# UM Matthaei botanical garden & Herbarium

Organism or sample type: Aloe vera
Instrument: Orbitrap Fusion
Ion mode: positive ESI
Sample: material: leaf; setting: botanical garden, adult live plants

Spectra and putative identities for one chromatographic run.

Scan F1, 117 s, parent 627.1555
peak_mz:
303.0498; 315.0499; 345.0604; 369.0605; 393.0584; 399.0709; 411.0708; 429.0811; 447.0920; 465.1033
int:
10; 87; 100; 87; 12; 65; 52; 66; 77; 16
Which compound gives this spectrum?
Ion C27H31O17+, likely [M+H]+ of C27H30O17; structure open. Likely class: Flavonoids. (p = 0.92).
Peaks:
303.0498 C15H11O7+
315.0499 C16H11O7+
345.0604 C17H13O8+
369.0605 C19H13O8+
399.0709 C20H15O9+
429.0811 C21H17O10+
447.0920 C21H19O11+
465.1033 C21H21O12+

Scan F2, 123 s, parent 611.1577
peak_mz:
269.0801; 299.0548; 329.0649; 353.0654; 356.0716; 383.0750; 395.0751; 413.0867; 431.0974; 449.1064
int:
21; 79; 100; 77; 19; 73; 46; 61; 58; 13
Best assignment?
Ion formula C27H31O16+; adduct and structure open. (p = 1.00).
Peaks:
269.0801 C16H13O4+
299.0548 C16H11O6+
329.0649 C17H13O7+
353.0654 C19H13O7+
383.0750 C20H15O8+
413.0867 C21H17O9+
431.0974 C21H19O10+
449.1064 C21H21O11+

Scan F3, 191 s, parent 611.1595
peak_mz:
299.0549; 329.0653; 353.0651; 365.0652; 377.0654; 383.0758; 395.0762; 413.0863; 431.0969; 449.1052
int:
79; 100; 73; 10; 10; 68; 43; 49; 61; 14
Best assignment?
Ion formula C27H31O16+; adduct and structure open. (p = 1.00).
Peaks:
299.0549 C16H11O6+
329.0653 C17H13O7+
353.0651 C19H13O7+
383.0758 C20H15O8+
413.0863 C21H17O9+
431.0969 C21H19O10+

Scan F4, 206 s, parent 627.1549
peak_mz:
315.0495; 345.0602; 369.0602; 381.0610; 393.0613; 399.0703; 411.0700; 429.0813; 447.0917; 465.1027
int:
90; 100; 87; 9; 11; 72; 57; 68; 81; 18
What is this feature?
Ion C27H31O17+, likely [M+H]+ of C27H30O17; structure open. (p = 0.92).
Peaks:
315.0495 C16H11O7+
345.0602 C17H13O8+
369.0602 C19H13O8+
399.0703 C20H15O9+
429.0813 C21H17O10+
447.0917 C21H19O11+
465.1027 C21H21O12+

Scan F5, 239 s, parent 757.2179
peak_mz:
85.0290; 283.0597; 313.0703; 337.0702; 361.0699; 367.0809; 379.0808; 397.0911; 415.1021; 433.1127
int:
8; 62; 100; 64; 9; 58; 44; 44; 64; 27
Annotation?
Ion formula C33H41O20+; adduct and structure open. Likely class: Flavonoids. (p = 1.00).
Peaks:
85.0290 C4H5O2+
283.0597 C16H11O5+
313.0703 C17H13O6+
337.0702 C19H13O6+
361.0699 C21H13O6+
367.0809 C20H15O7+
379.0808 C21H15O7+
397.0911 C21H17O8+
415.1021 C21H19O9+
433.1127 C21H21O10+

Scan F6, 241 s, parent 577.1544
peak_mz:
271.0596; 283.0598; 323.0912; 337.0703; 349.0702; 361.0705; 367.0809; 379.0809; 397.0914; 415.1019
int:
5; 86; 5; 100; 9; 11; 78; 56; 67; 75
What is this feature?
Ion formula C27H29O14+; adduct and structure open. Likely class: Flavonoids. (p = 1.00).
Peaks:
271.0596 C15H11O5+
283.0598 C16H11O5+
323.0912 C19H15O5+
337.0703 C19H13O6+
349.0702 C20H13O6+
367.0809 C20H15O7+
379.0809 C21H15O7+
397.0914 C21H17O8+
415.1019 C21H19O9+

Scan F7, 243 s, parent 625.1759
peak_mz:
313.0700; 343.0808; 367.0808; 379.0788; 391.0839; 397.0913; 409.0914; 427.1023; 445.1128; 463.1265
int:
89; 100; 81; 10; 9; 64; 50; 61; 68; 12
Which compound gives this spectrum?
Ion formula C28H33O16+; adduct and structure open. Likely class: Flavonoids. (p = 1.00).
Peaks:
313.0700 C17H13O6+
343.0808 C18H15O7+
367.0808 C20H15O7+
397.0913 C21H17O8+
427.1023 C22H19O9+
445.1128 C22H21O10+

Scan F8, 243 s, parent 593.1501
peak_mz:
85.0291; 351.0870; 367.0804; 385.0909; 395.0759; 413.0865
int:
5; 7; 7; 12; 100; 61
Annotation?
Ion C27H29O15+, likely [M+H]+ of C27H28O15; structure open. (p = 0.90).
Peaks:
85.0291 C4H5O2+
351.0870 C20H15O6+
367.0804 C20H15O7+
385.0909 C20H17O8+
395.0759 C21H15O8+
413.0865 C21H17O9+

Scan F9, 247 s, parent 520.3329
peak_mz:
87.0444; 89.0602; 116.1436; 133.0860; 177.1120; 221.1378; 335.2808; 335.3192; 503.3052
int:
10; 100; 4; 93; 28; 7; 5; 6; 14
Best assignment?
C22H46O12, seen as [M+NH4]+. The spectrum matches undecaethylene glycol, C(COCCOCCOCCOCCO)OCCOCCOCCOCCOCCOCCO (MSI level 2). No standard was run, so an isomer is possible. Belongs to Organic oxygen compounds / Organooxygen compounds.
Peaks:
87.0444 C4H7O2+
89.0602 C4H9O2+
133.0860 C6H13O3+
177.1120 C8H17O4+
221.1378 C10H21O5+
503.3052 C22H47O12+ (NH3 lost)

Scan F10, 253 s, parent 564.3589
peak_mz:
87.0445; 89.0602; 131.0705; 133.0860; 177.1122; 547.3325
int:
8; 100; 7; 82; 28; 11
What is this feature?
dodecaethylene glycol, C24H50O13, [M+NH4]+, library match (level 2). SMILES OCCOCCOCCOCCOCCOCCOCCOCCOCCOCCOCCOCCO. (Organooxygen compounds).
Peaks:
87.0445 C4H7O2+
89.0602 C4H9O2+
131.0705 C6H11O3+
133.0860 C6H13O3+
177.1122 C8H17O4+
547.3325 C24H51O13+ (NH3 lost)

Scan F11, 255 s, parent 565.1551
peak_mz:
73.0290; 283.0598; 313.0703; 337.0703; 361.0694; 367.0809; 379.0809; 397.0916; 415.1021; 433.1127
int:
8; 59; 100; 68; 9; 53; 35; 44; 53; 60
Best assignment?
Ion C26H29O14+, likely [M+H]+ of C26H28O14; structure open. (p = 0.97).
Structure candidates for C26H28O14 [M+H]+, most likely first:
O=c1cc(-c2ccc(O)cc2)oc2c(C3OC(CO)C(O)C(O)C3OC3OCC(O)C(O)C3O)c(O)cc(O)c12, p=0.34
Isovitexin 2''-O-arabinoside, O=c1cc(-c2ccc(O)cc2)oc2cc(O)c(C3OC(CO)C(O)C(O)C3OC3OCC(O)C(O)C3O)c(O)c12, p=0.13
something else, p=0.53
Peaks:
73.0290 C3H5O2+
283.0598 C16H11O5+
313.0703 C17H13O6+
337.0703 C19H13O6+
367.0809 C20H15O7+
397.0916 C21H17O8+
415.1021 C21H19O9+
433.1127 C21H21O10+

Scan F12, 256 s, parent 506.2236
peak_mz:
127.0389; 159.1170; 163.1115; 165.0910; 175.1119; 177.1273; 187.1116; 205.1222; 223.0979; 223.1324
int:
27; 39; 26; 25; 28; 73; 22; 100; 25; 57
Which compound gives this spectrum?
Ion C22H36NO12+, likely [M+NH4]+ of C22H32O12; structure open. (p = 0.95).
Peaks:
127.0389 C6H7O3+
159.1170 C12H15+
163.1115 C11H15O+
165.0910 C10H13O2+
175.1119 C12H15O+
177.1273 C12H17O+
187.1116 C13H15O+
205.1222 C13H17O2+
223.1324 C13H19O3+

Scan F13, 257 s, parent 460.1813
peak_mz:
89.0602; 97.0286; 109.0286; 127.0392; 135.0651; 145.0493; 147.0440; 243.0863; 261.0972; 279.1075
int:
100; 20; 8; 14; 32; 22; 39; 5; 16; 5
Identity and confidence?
Ion C20H30NO11+, likely [M+NH4]+ of C20H26O11; structure open. (p = 0.99).
Peaks:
89.0602 C4H9O2+
97.0286 C5H5O2+
109.0286 C6H5O2+
127.0392 C6H7O3+
135.0651 C5H11O4+
145.0493 C6H9O4+
147.0440 C9H7O2+
243.0863 C11H15O6+
261.0972 C11H17O7+
279.1075 C11H19O8+

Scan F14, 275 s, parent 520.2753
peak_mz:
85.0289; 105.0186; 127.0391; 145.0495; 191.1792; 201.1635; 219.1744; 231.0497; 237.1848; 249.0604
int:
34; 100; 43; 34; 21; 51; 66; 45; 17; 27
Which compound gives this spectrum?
Ion C24H42NO11+, likely [M+NH4]+ of C24H38O11; structure open. (p = 0.95).
Peaks:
85.0289 C4H5O2+
105.0186 C3H5O4+
127.0391 C6H7O3+
145.0495 C6H9O4+
191.1792 C14H23+
201.1635 C15H21+
219.1744 C15H23O+
231.0497 C9H11O7+
237.1848 C15H25O2+
249.0604 C9H13O8+

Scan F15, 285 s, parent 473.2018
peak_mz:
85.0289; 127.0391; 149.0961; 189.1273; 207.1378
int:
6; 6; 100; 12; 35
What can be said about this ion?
Ion formula C22H33O11+; adduct and structure open. (p = 0.99).
Peaks:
85.0289 C4H5O2+
127.0391 C6H7O3+
149.0961 C10H13O+
189.1273 C13H17O+
207.1378 C13H19O2+

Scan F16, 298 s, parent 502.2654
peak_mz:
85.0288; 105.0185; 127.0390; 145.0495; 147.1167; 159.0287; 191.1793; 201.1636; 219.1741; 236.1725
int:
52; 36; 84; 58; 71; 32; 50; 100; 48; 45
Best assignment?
Ion C24H40NO10+, likely [M+NH4]+ of C24H36O10; structure open. (p = 0.98).
Peaks:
85.0288 C4H5O2+
105.0185 C3H5O4+
127.0390 C6H7O3+
145.0495 C6H9O4+
147.1167 C11H15+
159.0287 C6H7O5+
191.1793 C14H23+
201.1636 C15H21+
219.1741 C15H23O+

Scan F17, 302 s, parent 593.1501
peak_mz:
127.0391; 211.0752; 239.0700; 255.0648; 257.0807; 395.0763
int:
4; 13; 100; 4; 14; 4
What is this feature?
Ion C27H29O15+, likely [M+H]+ of C27H28O15; structure open. (p = 0.88).
Peaks:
127.0391 C6H7O3+
211.0752 C14H11O2+
239.0700 C15H11O3+
255.0648 C15H11O4+
257.0807 C15H13O4+
395.0763 C21H15O8+

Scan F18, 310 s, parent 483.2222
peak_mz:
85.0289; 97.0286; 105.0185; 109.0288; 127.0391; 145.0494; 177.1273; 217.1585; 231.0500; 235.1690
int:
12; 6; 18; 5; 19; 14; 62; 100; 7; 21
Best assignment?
Ion formula C24H35O10+; adduct and structure open. (p = 0.95).
Peaks:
85.0289 C4H5O2+
97.0286 C5H5O2+
105.0185 C3H5O4+
109.0288 C6H5O2+
127.0391 C6H7O3+
145.0494 C6H9O4+
177.1273 C12H17O+
217.1585 C15H21O+
231.0500 C9H11O7+
235.1690 C15H23O2+

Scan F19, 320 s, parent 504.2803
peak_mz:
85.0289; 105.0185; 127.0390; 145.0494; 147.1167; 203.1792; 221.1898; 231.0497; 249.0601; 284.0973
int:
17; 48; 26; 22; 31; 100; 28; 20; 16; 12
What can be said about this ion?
Ion C24H42NO10+, likely [M+NH4]+ of C24H38O10; structure open. Likely class: Prenol lipids. (p = 0.95).
Peaks:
85.0289 C4H5O2+
105.0185 C3H5O4+
127.0390 C6H7O3+
145.0494 C6H9O4+
147.1167 C11H15+
203.1792 C15H23+
221.1898 C15H25O+
231.0497 C9H11O7+
249.0601 C9H13O8+
284.0973 C9H18NO9+

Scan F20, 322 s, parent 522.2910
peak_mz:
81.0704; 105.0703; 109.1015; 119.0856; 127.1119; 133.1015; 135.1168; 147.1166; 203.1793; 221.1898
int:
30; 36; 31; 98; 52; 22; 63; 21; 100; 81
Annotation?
Ion C24H44NO11+, likely [M+NH4]+ of C24H40O11; structure open. (p = 0.95).
Peaks:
81.0704 C6H9+
105.0703 C8H9+
109.1015 C8H13+
119.0856 C9H11+
127.1119 C8H15O+
133.1015 C10H13+
135.1168 C10H15+
147.1166 C11H15+
203.1793 C15H23+
221.1898 C15H25O+

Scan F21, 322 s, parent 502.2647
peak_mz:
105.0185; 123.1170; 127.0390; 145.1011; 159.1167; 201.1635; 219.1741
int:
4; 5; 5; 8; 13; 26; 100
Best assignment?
Ion C24H40NO10+, likely [M+NH4]+ of C24H36O10; structure open. (p = 0.95).
Peaks:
105.0185 C3H5O4+
123.1170 C9H15+
127.0390 C6H7O3+
145.1011 C11H13+
159.1167 C12H15+
201.1635 C15H21+
219.1741 C15H23O+

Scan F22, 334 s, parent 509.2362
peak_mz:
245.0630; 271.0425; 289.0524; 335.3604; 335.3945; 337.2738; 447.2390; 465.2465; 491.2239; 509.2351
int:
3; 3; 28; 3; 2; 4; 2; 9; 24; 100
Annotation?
Ion C24H38NaO10+, likely [M+Na]+ of C24H38O10; structure open. (p = 0.95).
Peaks:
245.0630 C8H14NaO7+
271.0425 C9H12NaO8+
289.0524 C9H14NaO9+
337.2738 C21H37O3+
465.2465 C23H38NaO8+ (CO2 lost)
491.2239 C24H36NaO9+ (H2O lost)
509.2351 C24H38NaO10+ (precursor)

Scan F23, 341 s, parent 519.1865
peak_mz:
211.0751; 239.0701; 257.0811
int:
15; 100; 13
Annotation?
Ion formula C26H31O11+; adduct and structure open. (p = 0.96).
Peaks:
211.0751 C14H11O2+
239.0701 C15H11O3+
257.0811 C15H13O4+

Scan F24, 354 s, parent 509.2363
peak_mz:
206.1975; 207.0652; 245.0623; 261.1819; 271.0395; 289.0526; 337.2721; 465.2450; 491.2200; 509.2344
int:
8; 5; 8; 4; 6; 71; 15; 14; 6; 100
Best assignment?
Ion C24H38NaO10+, likely [M+Na]+ of C24H38O10; structure open. (p = 0.95).
Peaks:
207.0652 C11H11O4+
245.0623 C8H14NaO7+
261.1819 C15H26NaO2+
289.0526 C9H14NaO9+
465.2450 C23H38NaO8+ (CO2 lost)
509.2344 C24H38NaO10+ (precursor)

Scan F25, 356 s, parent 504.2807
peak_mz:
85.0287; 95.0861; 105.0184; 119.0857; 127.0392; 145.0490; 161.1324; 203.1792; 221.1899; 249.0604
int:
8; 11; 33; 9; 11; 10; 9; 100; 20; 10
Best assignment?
Ion C24H42NO10+, likely [M+NH4]+ of C24H38O10; structure open. Likely class: Prenol lipids. (p = 0.99).
Peaks:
85.0287 C4H5O2+
95.0861 C7H11+
105.0184 C3H5O4+
119.0857 C9H11+
127.0392 C6H7O3+
145.0490 C6H9O4+
161.1324 C12H17+
203.1792 C15H23+
221.1899 C15H25O+
249.0604 C9H13O8+

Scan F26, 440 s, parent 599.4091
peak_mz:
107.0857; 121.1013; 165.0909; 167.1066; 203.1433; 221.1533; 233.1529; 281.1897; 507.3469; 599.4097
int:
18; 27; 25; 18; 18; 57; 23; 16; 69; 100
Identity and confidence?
Ion formula C40H55O4+; adduct and structure open. Likely class: Prenol lipids. (p = 0.95).
Peaks:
107.0857 C8H11+
121.1013 C9H13+
165.0909 C10H13O2+
167.1066 C10H15O2+
203.1433 C14H19O+
221.1533 C14H21O2+
233.1529 C15H21O2+
281.1897 C20H25O+
507.3469 C33H47O4+ (C7H8 lost)
599.4097 C40H55O4+ (precursor)

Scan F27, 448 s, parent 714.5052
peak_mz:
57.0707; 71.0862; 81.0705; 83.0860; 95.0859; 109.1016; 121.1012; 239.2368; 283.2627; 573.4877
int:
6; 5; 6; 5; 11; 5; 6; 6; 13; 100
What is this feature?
PE 34:3, C39H72NO8P, [M+H]+; phosphatidylethanolamine by its class-specific fragments. Sum composition; the individual chains are not resolved.
Peaks:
57.0707 C4H9+
71.0862 C5H11+
81.0705 C6H9+
83.0860 C6H11+
95.0859 C7H11+
109.1016 C8H13+
121.1012 C9H13+
239.2368 C16H31O+
283.2627 C18H35O2+
573.4877 C37H65O4+

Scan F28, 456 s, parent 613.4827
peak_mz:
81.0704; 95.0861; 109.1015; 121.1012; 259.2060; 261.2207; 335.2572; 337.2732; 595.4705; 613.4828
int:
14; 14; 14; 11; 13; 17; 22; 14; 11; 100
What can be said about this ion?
Ion C39H65O5+, likely [M+H]+ of C39H64O5; structure open. Likely class: Glycerolipids. (p = 0.98).
Peaks:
81.0704 C6H9+
95.0861 C7H11+
109.1015 C8H13+
121.1012 C9H13+
259.2060 C18H27O+
261.2207 C18H29O+
335.2572 C21H35O3+
337.2732 C21H37O3+
595.4705 C39H63O4+ (H2O lost)
613.4828 C39H65O5+ (precursor)

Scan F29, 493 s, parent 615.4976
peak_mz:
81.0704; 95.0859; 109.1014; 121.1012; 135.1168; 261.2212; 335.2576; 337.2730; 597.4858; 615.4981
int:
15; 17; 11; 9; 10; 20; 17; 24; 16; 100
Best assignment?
Ion formula C39H67O5+; adduct and structure open. Likely class: Glycerolipids. (p = 0.99).
Peaks:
81.0704 C6H9+
95.0859 C7H11+
109.1014 C8H13+
121.1012 C9H13+
135.1168 C10H15+
261.2212 C18H29O+
335.2576 C21H35O3+
337.2730 C21H37O3+
597.4858 C39H65O4+ (H2O lost)
615.4981 C39H67O5+ (precursor)

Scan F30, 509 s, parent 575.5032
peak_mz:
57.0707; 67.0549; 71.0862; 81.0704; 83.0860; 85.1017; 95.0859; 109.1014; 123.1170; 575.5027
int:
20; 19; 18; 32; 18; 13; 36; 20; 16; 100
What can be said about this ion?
Ion C37H67O4+, likely [M+H-H2O]+ of C37H68O5; structure open. Likely class: Glycerolipids. (p = 0.95).
Peaks:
57.0707 C4H9+
67.0549 C5H7+
71.0862 C5H11+
81.0704 C6H9+
83.0860 C6H11+
85.1017 C6H13+
95.0859 C7H11+
109.1014 C8H13+
123.1170 C9H15+
575.5027 C37H67O4+ (precursor)
